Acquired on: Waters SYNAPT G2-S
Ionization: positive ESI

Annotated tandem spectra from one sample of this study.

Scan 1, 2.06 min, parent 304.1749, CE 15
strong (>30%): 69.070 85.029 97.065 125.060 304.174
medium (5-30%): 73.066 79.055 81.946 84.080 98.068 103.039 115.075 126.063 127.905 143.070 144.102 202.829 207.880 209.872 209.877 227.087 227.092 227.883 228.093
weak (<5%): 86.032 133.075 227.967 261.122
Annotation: acylcarnitine; CAR 7:1;O2; C14H25NO6; [M+H]+. Only the carbons, unsaturation and extra oxygens of the chain are known.
Peak formulas, by exact mass: 69.070 C5H9+ | 73.066 C4H9O+ | 79.055 C6H7+ | 85.029 C4H5O2+ | 97.065 C6H9O+ | 103.039 C4H7O3+ | 115.075 C6H11O2+ | 125.060 C7H9O2+ | 144.102 C7H14NO2+ | 304.174 C14H26NO6+ (precursor)

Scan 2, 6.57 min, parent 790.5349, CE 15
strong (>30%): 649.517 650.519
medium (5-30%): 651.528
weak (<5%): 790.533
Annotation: [M+H]+ of PE 40:7, C45H76NO8P. (p = 0.95)

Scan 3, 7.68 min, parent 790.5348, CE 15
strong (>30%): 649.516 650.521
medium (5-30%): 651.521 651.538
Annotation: [M+H]+ of PE 40:7, C45H76NO8P. (p = 0.95).
Peak formulas, by exact mass: 650.521 C42H68NO4+ | 651.538 C43H71O4+

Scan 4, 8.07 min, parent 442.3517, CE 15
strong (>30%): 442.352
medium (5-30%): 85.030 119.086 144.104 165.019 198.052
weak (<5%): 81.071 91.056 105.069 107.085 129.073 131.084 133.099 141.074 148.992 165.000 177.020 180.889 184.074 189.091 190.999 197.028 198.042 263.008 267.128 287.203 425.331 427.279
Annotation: Level 3: CAR 18:1;O | C25H47NO5 | [M+H]+.
Peak formulas, by exact mass: 81.071 C6H9+ | 91.056 C7H7+ | 107.085 C8H11+ | 119.086 C9H11+ | 144.104 C7H14NO2+ | 184.074 C9H12O4+• | 442.352 C25H48NO5+ (precursor)

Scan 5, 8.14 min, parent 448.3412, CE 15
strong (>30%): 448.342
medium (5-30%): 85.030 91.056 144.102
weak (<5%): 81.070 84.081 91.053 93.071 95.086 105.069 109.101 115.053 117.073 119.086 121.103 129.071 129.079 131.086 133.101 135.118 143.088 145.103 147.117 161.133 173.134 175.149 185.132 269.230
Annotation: Fragments are those of a acylcarnitine. Mass fits CAR 20:4, C27H45NO4, as [M+H]+.
Peak formulas, by exact mass: 81.070 C6H9+ | 84.081 C5H10N+ | 85.030 C4H5O2+ | 93.071 C7H9+ | 95.086 C7H11+ | 109.101 C8H13+ | 119.086 C9H11+ | 121.103 C9H13+ | 129.071 C10H9+ | 131.086 C10H11+ | 135.118 C10H15+ | 147.117 C11H15+ | 161.133 C12H17+ | 173.134 C13H17+ | 175.149 C13H19+ | 448.342 C27H46NO4+ (precursor)

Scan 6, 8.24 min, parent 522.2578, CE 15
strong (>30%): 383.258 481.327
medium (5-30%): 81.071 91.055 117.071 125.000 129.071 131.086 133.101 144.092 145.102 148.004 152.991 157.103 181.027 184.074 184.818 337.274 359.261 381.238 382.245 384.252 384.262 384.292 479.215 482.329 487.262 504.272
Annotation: Composition C25H42NNaO7P+; not identified further. This ion alone may not settle the call. (p = 0.91).
Peak formulas, by exact mass: 81.071 C6H9+ | 91.055 C7H7+ | 117.071 C9H9+ | 129.071 C10H9+ | 131.086 C10H11+ | 133.101 C10H13+ | 145.102 C11H13+ | 157.103 C12H13+ | 359.261 C23H35O3+

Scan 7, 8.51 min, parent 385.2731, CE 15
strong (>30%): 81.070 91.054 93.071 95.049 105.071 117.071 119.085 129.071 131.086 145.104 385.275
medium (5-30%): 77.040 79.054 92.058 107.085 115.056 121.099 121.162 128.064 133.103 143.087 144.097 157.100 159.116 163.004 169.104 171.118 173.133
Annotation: Composition C25H37O3+; not identified further. (p = 0.98).
Peak formulas, by exact mass: 77.040 C6H5+ | 79.054 C6H7+ | 81.070 C6H9+ | 91.054 C7H7+ | 93.071 C7H9+ | 95.049 C6H7O+ | 105.071 C8H9+ | 107.085 C8H11+ | 117.071 C9H9+ | 119.085 C9H11+ | 128.064 C10H8+• | 129.071 C10H9+ | 131.086 C10H11+ | 143.087 C11H11+ | 171.118 C13H15+ | 173.133 C13H17+ | 385.275 C25H37O3+ (precursor)

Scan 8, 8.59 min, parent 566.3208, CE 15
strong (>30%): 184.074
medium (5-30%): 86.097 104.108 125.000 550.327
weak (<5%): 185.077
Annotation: Composition C28H50NNaO7P+; not identified further. This ion alone may not settle the call. (p = 0.98).
Peak formulas, by exact mass: 86.097 C5H12N+ | 104.108 C5H14NO+

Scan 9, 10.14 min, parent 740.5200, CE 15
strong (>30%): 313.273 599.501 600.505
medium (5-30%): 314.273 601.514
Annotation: [M+H]+ of PE 36:4, C41H74NO8P; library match, given at the level the spectrum supports.
Peak formulas, by exact mass: 600.505 C38H66NO4+

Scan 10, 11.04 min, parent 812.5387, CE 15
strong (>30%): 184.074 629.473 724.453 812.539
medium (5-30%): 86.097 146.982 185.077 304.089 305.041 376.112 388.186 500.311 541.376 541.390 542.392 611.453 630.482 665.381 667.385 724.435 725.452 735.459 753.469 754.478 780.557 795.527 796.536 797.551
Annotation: Composition C42H80NNaO10P+; not identified further. Likely class: Glycerophospholipids. This ion alone may not settle the call. (p = 0.92).
Peak formulas, by exact mass: 86.097 C5H12N+ | 146.982 C2H5NaO4P+ | 724.453 C37H68NNaO9P+ loss of C5H12O | 753.469 C39H71NaO10P+ loss of C3H9N | 812.539 C42H80NNaO10P+ (precursor)

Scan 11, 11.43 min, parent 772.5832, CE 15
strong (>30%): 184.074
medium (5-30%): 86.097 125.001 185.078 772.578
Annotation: Composition C43H83NO8P+; not identified further. (p = 1.00).
Peak formulas, by exact mass: 86.097 C5H12N+ | 125.001 C2H6O4P+ | 184.074 C5H15NO4P+

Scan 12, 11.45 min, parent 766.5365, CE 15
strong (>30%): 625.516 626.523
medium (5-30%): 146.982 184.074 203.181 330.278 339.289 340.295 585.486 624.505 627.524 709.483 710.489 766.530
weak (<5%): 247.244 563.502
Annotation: Composition C43H77NO8P+; not identified further. Likely class: Glycerophospholipids. (p = 0.99).
Peak formulas, by exact mass: 184.074 C5H15NO4P+ | 203.181 C15H23+ | 247.244 C18H31+ | 709.483 C40H70O8P+ loss of C3H7N

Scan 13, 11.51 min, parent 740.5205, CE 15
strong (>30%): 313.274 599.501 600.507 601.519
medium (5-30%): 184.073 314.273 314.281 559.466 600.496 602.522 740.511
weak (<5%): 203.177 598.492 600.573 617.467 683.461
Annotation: Composition C41H75NO8P+; not identified further. Likely class: Glycerophospholipids. (p = 1.00).
Peak formulas, by exact mass: 184.073 C5H15NO4P+ | 600.573 C40H74NO2+

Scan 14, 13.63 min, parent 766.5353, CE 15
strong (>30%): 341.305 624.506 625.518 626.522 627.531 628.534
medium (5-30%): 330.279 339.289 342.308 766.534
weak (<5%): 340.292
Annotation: [M+H]+ of PE 38:5, C43H76NO8P (rule-based lipid annotation).

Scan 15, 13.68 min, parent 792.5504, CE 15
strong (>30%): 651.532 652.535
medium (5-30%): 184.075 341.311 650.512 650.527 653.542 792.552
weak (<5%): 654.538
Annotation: Composition C45H79NO8P+; not identified further. (p = 1.00).
Peak formulas, by exact mass: 184.075 C5H15NO4P+ | 652.535 C42H70NO4+ | 792.552 C45H79NO8P+ (precursor)
